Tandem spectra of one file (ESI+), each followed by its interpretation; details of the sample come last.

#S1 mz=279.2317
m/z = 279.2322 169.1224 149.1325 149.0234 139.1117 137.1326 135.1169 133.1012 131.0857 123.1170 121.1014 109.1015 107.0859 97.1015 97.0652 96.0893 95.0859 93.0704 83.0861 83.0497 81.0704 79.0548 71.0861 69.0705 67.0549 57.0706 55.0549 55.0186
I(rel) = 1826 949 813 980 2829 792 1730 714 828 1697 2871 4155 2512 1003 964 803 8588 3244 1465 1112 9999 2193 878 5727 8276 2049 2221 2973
assignment = [C18H31O2+ (precursor)] [C10H17O2+] [C11H17+] - [C9H15O+] [C10H17+] [C10H15+] - [C10H11+] [C9H15+] - [C8H13+] [C8H11+] [C7H13+] [C6H9O+] - [C7H11+] [C7H9+] [C6H11+] [C5H7O+] [C6H9+] [C6H7+] [C5H11+] [C5H9+] [C5H7+] [C4H9+] [C4H7+] [C3H3O+]
-> The ion is C18H31O2+. Likely class: Fatty Acyls. (p = 1.00). It comes off at 9.5 min.

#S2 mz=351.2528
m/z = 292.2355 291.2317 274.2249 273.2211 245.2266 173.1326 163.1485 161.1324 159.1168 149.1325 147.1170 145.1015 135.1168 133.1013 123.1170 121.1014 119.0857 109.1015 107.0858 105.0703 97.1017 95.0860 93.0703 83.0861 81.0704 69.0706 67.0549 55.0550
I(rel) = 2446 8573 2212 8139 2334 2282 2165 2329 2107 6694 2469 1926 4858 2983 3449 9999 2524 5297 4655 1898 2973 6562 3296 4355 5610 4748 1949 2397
assignment = - [C19H31O2+ (loss of C2H4O2)] - [C19H29O+ (loss of C2H6O3)] [C18H29+] [C13H17+] [C12H19+] [C12H17+] [C12H15+] [C11H17+] [C11H15+] [C11H13+] [C10H15+] - [C9H15+] - [C9H11+] [C8H13+] [C8H11+] [C8H9+] [C7H13+] [C7H11+] [C7H9+] [C6H11+] [C6H9+] [C5H9+] [C5H7+] [C4H7+]
-> Likely formula C21H34O4 ([M+H]+, ion C21H35O4+). Likely class: Prenol lipids. (p = 0.96). It comes off at 9.6 min.

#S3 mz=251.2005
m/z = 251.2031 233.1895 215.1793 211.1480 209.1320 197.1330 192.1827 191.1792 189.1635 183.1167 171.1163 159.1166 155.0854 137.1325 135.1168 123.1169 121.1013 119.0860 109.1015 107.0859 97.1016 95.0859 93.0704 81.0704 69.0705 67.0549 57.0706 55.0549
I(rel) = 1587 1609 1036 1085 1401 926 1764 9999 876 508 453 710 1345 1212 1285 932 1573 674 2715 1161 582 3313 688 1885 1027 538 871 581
assignment = [C16H27O2+ (precursor)] [C16H25O+ (loss of H2O)] [C16H23+ (loss of 2 H2O)] - - - - [C14H23+ (loss of C2H4O2)] [C14H21+ (loss of C2H6O2)] - [C13H15+ (loss of C3H12O2)] - - [C10H17+] [C10H15+] [C9H15+] - [C9H11+] [C8H13+] [C8H11+] [C7H13+] [C7H11+] [C7H9+] [C6H9+] [C5H9+] [C5H7+] [C4H9+] [C4H7+]
-> Likely formula C16H26O2 ([M+H]+, ion C16H27O2+). (p = 0.96). It comes off at 9.8 min.
Candidates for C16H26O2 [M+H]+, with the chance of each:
  Sclareolide, CC1(C)CCCC2(C)C1CCC1(C)OC(=O)CC12 38%
  CC1CCC2C(C)(C)CCCC23CC(=O)OC13C 4%
  CC1CC2C(C)(C)CCCC2(C)C2CC(=O)OC12 4%
  CC1CCCC2(C)C1CCC(C)C21CCC(=O)O1 3%
  not listed 51%

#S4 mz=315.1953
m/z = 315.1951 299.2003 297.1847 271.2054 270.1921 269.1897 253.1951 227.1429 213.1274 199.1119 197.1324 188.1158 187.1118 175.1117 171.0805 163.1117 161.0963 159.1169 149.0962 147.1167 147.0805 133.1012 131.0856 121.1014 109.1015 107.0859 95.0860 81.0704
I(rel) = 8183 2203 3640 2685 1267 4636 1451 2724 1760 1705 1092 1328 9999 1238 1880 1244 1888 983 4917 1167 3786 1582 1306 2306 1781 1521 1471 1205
assignment = [C20H27O3+ (precursor)] - [C20H25O2+ (loss of H2O)] [C19H27O+ (loss of CO2)] - [C19H25O+ (loss of CH2O2)] [C19H25+ (loss of CH2O3)] [C16H19O+ (loss of C4H8O2)] [C15H17O+] [C14H15O+] [C15H17+] - [C13H15O+] [C12H15O+] [C12H11O+] [C11H15O+] [C11H13O+] [C12H15+] [C10H13O+] [C11H15+] [C10H11O+] - [C10H11+] - [C8H13+] [C8H11+] [C7H11+] [C6H9+]
-> The ion is C20H27O3+. Likely class: Prenol lipids. (p = 1.00). It comes off at 9.6 min.

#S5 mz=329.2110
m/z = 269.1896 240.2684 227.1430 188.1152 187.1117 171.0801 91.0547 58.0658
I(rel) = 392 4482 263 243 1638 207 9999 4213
assignment = - - - - [C13H15O+] - [C7H7+] -
-> Likely formula C21H28O3 ([M+H]+, ion C21H29O3+). (p = 0.93). It comes off at 9.7 min.
Candidates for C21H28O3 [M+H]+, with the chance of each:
  methyl 7-oxodehydroabietate, COC(=O)C1(C)CCCC2(C)c3ccc(C(C)C)cc3C(=O)CC12 17%
  COC(=O)C1(C)CCCC2(C)c3cc(O)c(C(C)C)cc3C=CC12 5%
  not listed 78%

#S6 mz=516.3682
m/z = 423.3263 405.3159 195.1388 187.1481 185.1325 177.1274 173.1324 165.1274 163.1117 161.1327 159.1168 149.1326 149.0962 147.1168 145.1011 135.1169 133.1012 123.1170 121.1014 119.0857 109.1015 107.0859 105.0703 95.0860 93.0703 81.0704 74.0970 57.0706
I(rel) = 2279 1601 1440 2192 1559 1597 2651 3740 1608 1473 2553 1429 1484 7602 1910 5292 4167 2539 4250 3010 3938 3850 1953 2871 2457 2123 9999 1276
assignment = [C29H43O2+ (loss of C2H7NO3)] [C29H41O+] [C12H19O2+] [C14H19+] [C14H17+] [C12H17O+] [C13H17+] [C11H17O+] [C11H15O+] [C12H17+] [C12H15+] [C11H17+] [C10H13O+] [C11H15+] [C11H13+] [C10H15+] - [C9H15+] - [C9H11+] [C8H13+] [C8H11+] [C8H9+] [C7H11+] [C7H9+] [C6H9+] - [C4H9+]
-> The ion is C31H50NO5+. (p = 0.97). It comes off at 9.4 min.

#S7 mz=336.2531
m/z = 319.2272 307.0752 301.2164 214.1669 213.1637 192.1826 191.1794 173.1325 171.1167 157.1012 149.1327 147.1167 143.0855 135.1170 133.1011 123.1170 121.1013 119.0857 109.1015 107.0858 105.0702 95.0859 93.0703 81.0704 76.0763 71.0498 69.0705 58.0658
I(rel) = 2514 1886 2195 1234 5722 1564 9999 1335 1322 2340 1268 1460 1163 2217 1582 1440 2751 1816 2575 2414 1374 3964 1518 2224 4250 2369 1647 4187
assignment = [C20H31O3+ (loss of NH3)] - [C20H29O2+ (loss of H2O + NH3)] - - - [C14H23+] [C13H17+] [C13H15+] [C12H13+] [C11H17+] [C11H15+] [C11H11+] [C10H15+] - [C9H15+] - [C9H11+] [C8H13+] [C8H11+] [C8H9+] [C7H11+] [C7H9+] [C6H9+] - [C4H7O+] [C5H9+] -
-> The ion is C20H34NO3+. (p = 1.00). It comes off at 9.4 min.

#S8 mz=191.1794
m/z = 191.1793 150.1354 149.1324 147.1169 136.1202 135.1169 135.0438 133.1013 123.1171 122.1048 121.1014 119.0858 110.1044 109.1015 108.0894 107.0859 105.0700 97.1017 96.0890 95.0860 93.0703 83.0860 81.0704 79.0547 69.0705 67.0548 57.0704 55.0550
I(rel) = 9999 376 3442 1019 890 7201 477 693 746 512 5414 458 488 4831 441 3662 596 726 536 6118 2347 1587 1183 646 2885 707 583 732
assignment = [C14H23+ (precursor)] - [C11H17+ (loss of C3H6)] [C11H15+ (loss of C3H8)] - [C10H15+ (loss of C4H8)] - - [C9H15+ (loss of C5H8)] - - [C9H11+ (loss of C5H12)] - [C8H13+ (loss of C6H10)] - [C8H11+ (loss of C6H12)] [C8H9+ (loss of C6H14)] [C7H13+ (loss of C7H10)] - [C7H11+ (loss of C7H12)] [C7H9+ (loss of C7H14)] [C6H11+] [C6H9+] [C6H7+] [C5H9+] [C5H7+] [C4H9+] [C4H7+]
-> The ion is C14H23+. (p = 1.00). It comes off at 9.6 min.

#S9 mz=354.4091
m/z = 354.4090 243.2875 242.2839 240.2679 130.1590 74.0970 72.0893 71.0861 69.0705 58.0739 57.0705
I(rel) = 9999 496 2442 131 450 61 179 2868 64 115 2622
assignment = [C24H52N+ (precursor)] - [C16H36N+] - [C8H20N+] - - [C5H11+] - - [C4H9+]
-> The ion is C24H52N+. (p = 1.00). It comes off at 9.7 min.

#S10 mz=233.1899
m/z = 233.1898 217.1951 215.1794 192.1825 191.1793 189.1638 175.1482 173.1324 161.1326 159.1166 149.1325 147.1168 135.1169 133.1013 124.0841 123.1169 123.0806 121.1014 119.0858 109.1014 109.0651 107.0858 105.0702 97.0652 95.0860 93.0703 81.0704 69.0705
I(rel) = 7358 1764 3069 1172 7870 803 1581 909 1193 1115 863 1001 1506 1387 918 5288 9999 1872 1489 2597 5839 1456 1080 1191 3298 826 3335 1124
assignment = [C16H25O+ (precursor)] - [C16H23+ (loss of H2O)] - [C14H23+ (loss of C2H2O)] [C14H21+ (loss of C2H4O)] [C13H19+ (loss of C3H6O)] [C13H17+ (loss of C3H8O)] [C12H17+ (loss of C4H8O)] [C12H15+ (loss of C4H10O)] [C11H17+ (loss of C5H8O)] [C11H15+ (loss of C5H10O)] [C10H15+ (loss of C6H10O)] - - [C9H15+] [C8H11O+] - [C9H11+] [C8H13+] [C7H9O+] [C8H11+] [C8H9+] [C6H9O+] [C7H11+] [C7H9+] [C6H9+] [C5H9+]
-> The ion is C16H25O+. (p = 1.00). It comes off at 9.4 min.

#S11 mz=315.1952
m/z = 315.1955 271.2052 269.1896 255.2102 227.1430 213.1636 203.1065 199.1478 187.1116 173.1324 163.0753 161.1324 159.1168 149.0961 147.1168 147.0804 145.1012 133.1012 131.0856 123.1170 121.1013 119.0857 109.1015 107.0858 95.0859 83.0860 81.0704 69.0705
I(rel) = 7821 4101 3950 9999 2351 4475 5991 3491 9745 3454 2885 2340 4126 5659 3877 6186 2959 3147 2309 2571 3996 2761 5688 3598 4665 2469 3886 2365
assignment = [C20H27O3+ (precursor)] [C19H27O+ (loss of CO2)] [C19H25O+ (loss of CH2O2)] - [C16H19O+ (loss of C4H8O2)] [C16H21+] [C13H15O2+] [C15H19+] [C13H15O+] [C13H17+] [C10H11O2+] [C12H17+] [C12H15+] [C10H13O+] [C11H15+] [C10H11O+] [C11H13+] - [C10H11+] [C9H15+] - [C9H11+] [C8H13+] [C8H11+] [C7H11+] [C6H11+] [C6H9+] [C5H9+]
-> The ion is C20H27O3+. Likely class: Prenol lipids. (p = 1.00). It comes off at 9.5 min.

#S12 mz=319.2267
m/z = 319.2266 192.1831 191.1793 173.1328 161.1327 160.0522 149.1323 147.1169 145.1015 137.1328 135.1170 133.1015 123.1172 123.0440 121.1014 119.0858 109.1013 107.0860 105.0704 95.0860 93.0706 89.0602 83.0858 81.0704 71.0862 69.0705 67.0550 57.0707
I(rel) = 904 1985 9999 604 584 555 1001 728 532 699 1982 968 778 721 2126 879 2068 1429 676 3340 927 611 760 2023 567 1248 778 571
assignment = [C20H31O3+ (precursor)] - [C14H23+] [C13H17+] [C12H17+] - [C11H17+] [C11H15+] [C11H13+] [C10H17+] [C10H15+] - [C9H15+] [C7H7O2+] - [C9H11+] [C8H13+] [C8H11+] [C8H9+] [C7H11+] [C7H9+] - [C6H11+] [C6H9+] [C5H11+] [C5H9+] [C5H7+] [C4H9+]
-> The ion is C20H31O3+. (p = 1.00). It comes off at 9.6 min.

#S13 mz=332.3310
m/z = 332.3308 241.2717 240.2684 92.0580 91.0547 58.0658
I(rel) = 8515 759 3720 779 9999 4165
assignment = [C23H42N+ (precursor)] - [C16H34N+ (loss of C7H8)] - [C7H7+] [C3H8N+]
-> [M]+ of C23H42N: Benzyl-dimethyl-tetradecylammonium, CCCCCCCCCCCCCC[N+](C)(C)Cc1ccccc1, or an isomer much like it. Likely class: Benzene and substituted derivatives. (p = 0.97). It comes off at 9.6 min.
Candidates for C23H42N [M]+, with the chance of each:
  Benzyl-dimethyl-tetradecylammonium, CCCCCCCCCCCCCC[N+](C)(C)Cc1ccccc1 97%
  not listed 3%

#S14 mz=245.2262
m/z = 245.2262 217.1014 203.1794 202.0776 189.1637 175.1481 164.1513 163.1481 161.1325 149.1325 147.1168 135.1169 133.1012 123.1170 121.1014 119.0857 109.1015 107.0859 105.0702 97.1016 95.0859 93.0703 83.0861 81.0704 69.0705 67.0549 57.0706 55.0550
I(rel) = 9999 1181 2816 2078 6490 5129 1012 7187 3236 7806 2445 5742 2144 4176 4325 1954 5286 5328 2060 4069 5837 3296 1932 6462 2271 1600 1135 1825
assignment = [C18H29+ (precursor)] - [C15H23+ (loss of C3H6)] - [C14H21+ (loss of C4H8)] [C13H19+ (loss of C5H10)] - [C12H19+ (loss of C6H10)] [C12H17+ (loss of C6H12)] [C11H17+ (loss of C7H12)] [C11H15+ (loss of C7H14)] [C10H15+] - [C9H15+] - [C9H11+] [C8H13+] [C8H11+] [C8H9+] [C7H13+] [C7H11+] [C7H9+] [C6H11+] [C6H9+] [C5H9+] [C5H7+] [C4H9+] [C4H7+]
-> The ion is C18H29+. (p = 1.00). It comes off at 9.5 min.

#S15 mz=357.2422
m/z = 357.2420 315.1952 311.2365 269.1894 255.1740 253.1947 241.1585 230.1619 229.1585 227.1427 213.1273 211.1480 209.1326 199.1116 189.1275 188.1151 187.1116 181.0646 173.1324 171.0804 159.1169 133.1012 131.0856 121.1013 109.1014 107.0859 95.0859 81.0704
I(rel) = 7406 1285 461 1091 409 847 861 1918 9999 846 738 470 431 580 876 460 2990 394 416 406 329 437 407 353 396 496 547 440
assignment = [C23H33O3+ (precursor)] [C20H27O3+ (loss of C3H6)] [C22H31O+ (loss of CH2O2)] [C19H25O+ (loss of C4H8O2)] [C18H23O+] [C19H25+] [C17H21O+] - [C16H21O+] [C16H19O+] [C15H17O+] - [C16H17+] [C14H15O+] [C13H17O+] - [C13H15O+] - [C13H17+] [C12H11O+] - - [C10H11+] - - [C8H11+] - -
-> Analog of 1,4a-dimethyl-9-oxo-7-propan-2-yl-3,4,10,10a-tetrahydro-2H-phenanthrene-1-carboxylic acid (CC(C)c1ccc2c(c1)C(=O)CC1C(C)(C(=O)O)CCCC21C); mass difference +42.0470, +C3H6. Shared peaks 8, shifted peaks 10. Ion C23H33O3+, neutral C23H32O3. The scaffold is a hypothesis. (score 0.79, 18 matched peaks). It comes off at 9.5 min.

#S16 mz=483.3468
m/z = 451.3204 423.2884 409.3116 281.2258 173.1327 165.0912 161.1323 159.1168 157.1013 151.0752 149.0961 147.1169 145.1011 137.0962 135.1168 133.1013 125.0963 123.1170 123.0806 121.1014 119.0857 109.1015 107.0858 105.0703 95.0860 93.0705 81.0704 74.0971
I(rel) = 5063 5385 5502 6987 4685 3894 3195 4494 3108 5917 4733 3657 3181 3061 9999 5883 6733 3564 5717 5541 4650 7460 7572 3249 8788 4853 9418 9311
assignment = [C30H43O3+ (loss of CH4O)] - [C28H41O2+ (loss of C3H6O2)] [C21H29+] [C13H17+] [C10H13O2+] [C12H17+] [C12H15+] [C12H13+] [C9H11O2+] [C10H13O+] [C11H15+] [C11H13+] [C9H13O+] [C10H15+] - [C8H13O+] [C9H15+] [C8H11O+] - [C9H11+] [C8H13+] [C8H11+] [C8H9+] [C7H11+] [C7H9+] [C6H9+] -
-> The ion is C31H47O4+. (p = 0.99). It comes off at 9.7 min.

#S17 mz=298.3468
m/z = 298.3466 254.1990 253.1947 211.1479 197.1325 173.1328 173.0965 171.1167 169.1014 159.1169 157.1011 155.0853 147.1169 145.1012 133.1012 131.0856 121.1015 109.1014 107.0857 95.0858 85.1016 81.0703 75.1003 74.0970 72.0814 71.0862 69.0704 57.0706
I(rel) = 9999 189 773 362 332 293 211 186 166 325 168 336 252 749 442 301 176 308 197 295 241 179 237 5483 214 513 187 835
assignment = [C20H44N+ (precursor)] - - - - - - - - - - - - - - - - - - - [C6H13+] - - [C4H12N+] - [C5H11+] - [C4H9+]
-> The ion is C20H44N+. Likely class: Organonitrogen compounds. (p = 0.96). It comes off at 9.7 min.

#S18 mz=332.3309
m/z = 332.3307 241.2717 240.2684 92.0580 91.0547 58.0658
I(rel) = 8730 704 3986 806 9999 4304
assignment = [C23H42N+ (precursor)] - [C16H34N+ (loss of C7H8)] - [C7H7+] [C3H8N+]
-> [M]+ of C23H42N: Benzyl-dimethyl-tetradecylammonium, CCCCCCCCCCCCCC[N+](C)(C)Cc1ccccc1, or an isomer much like it. Likely class: Benzene and substituted derivatives. (p = 0.97). It comes off at 9.5 min.
Candidates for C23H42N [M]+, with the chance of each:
  Benzyl-dimethyl-tetradecylammonium, CCCCCCCCCCCCCC[N+](C)(C)Cc1ccccc1 97%
  not listed 3%

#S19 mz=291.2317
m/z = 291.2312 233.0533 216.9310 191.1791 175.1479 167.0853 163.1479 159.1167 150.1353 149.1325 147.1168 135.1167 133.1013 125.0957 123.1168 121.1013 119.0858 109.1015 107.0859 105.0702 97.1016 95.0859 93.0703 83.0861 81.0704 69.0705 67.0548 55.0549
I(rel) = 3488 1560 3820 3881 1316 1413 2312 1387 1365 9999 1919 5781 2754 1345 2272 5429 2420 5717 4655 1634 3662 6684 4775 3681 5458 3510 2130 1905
assignment = [C19H31O2+ (precursor)] - - [C14H23+] [C13H19+] - [C12H19+] [C12H15+] - [C11H17+] [C11H15+] [C10H15+] - [C8H13O+] [C9H15+] - [C9H11+] [C8H13+] [C8H11+] [C8H9+] [C7H13+] [C7H11+] [C7H9+] [C6H11+] [C6H9+] [C5H9+] [C5H7+] [C4H7+]
-> The ion is C19H31O2+. (p = 1.00). It comes off at 9.7 min.

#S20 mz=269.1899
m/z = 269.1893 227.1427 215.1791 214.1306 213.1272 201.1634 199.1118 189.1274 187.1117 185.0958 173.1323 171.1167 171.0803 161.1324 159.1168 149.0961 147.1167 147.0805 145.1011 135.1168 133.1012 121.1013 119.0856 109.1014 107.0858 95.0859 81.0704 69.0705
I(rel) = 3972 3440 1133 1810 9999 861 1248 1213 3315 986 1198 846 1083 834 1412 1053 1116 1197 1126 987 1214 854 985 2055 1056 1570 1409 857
assignment = [C19H25O+ (precursor)] [C16H19O+ (loss of C3H6)] [C16H23+ (loss of C3H2O)] - [C15H17O+ (loss of C4H8)] [C15H21+ (loss of C4H4O)] [C14H15O+ (loss of C5H10)] [C13H17O+ (loss of C6H8)] [C13H15O+ (loss of C6H10)] [C13H13O+ (loss of C6H12)] [C13H17+ (loss of C6H8O)] [C13H15+ (loss of C6H10O)] [C12H11O+ (loss of C7H14)] [C12H17+] [C12H15+] [C10H13O+] [C11H15+] [C10H11O+] [C11H13+] [C10H15+] - - [C9H11+] [C8H13+] [C8H11+] [C7H11+] [C6H9+] [C5H9+]
-> The ion is C19H25O+. Possibly formed in the source. (p = 1.00). It comes off at 9.4 min.

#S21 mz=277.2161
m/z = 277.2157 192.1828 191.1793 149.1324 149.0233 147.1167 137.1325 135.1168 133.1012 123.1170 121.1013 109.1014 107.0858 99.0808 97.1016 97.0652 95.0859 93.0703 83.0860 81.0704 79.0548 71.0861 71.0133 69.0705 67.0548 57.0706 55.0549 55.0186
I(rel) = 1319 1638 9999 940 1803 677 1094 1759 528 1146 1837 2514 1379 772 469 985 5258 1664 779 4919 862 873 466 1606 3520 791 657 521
assignment = [C18H29O2+ (precursor)] - [C14H23+ (loss of C4H6O2)] [C11H17+] - [C11H15+] [C10H17+] [C10H15+] - [C9H15+] - [C8H13+] [C8H11+] [C6H11O+] [C7H13+] [C6H9O+] [C7H11+] [C7H9+] [C6H11+] [C6H9+] [C6H7+] [C5H11+] [C3H3O2+] [C5H9+] [C5H7+] [C4H9+] [C4H7+] [C3H3O+]
-> The ion is C18H29O2+. (p = 1.00). It comes off at 9.6 min.

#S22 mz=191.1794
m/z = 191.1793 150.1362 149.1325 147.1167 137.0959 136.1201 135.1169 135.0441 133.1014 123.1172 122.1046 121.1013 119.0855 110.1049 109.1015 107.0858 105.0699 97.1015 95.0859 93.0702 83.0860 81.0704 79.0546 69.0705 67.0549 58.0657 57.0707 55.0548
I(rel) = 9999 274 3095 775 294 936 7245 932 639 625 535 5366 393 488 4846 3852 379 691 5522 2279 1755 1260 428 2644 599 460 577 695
assignment = [C14H23+ (precursor)] - [C11H17+ (loss of C3H6)] [C11H15+ (loss of C3H8)] - - [C10H15+ (loss of C4H8)] - - [C9H15+ (loss of C5H8)] - - [C9H11+ (loss of C5H12)] - [C8H13+ (loss of C6H10)] [C8H11+ (loss of C6H12)] [C8H9+ (loss of C6H14)] [C7H13+ (loss of C7H10)] [C7H11+ (loss of C7H12)] [C7H9+ (loss of C7H14)] [C6H11+] [C6H9+] [C6H7+] [C5H9+] [C5H7+] - [C4H9+] [C4H7+]
-> The ion is C14H23+. (p = 1.00). It comes off at 9.7 min.

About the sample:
Source given for the study: environmental samples
Instrument: Q Exactive HF
Preparation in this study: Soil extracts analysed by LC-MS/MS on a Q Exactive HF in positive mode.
Sample: setting: forest; method: positive mode LC-MS/MS, Q Exactive HF; material: forest soil
Dataset: Tuebingen Forest Soil Meta-Metabolome
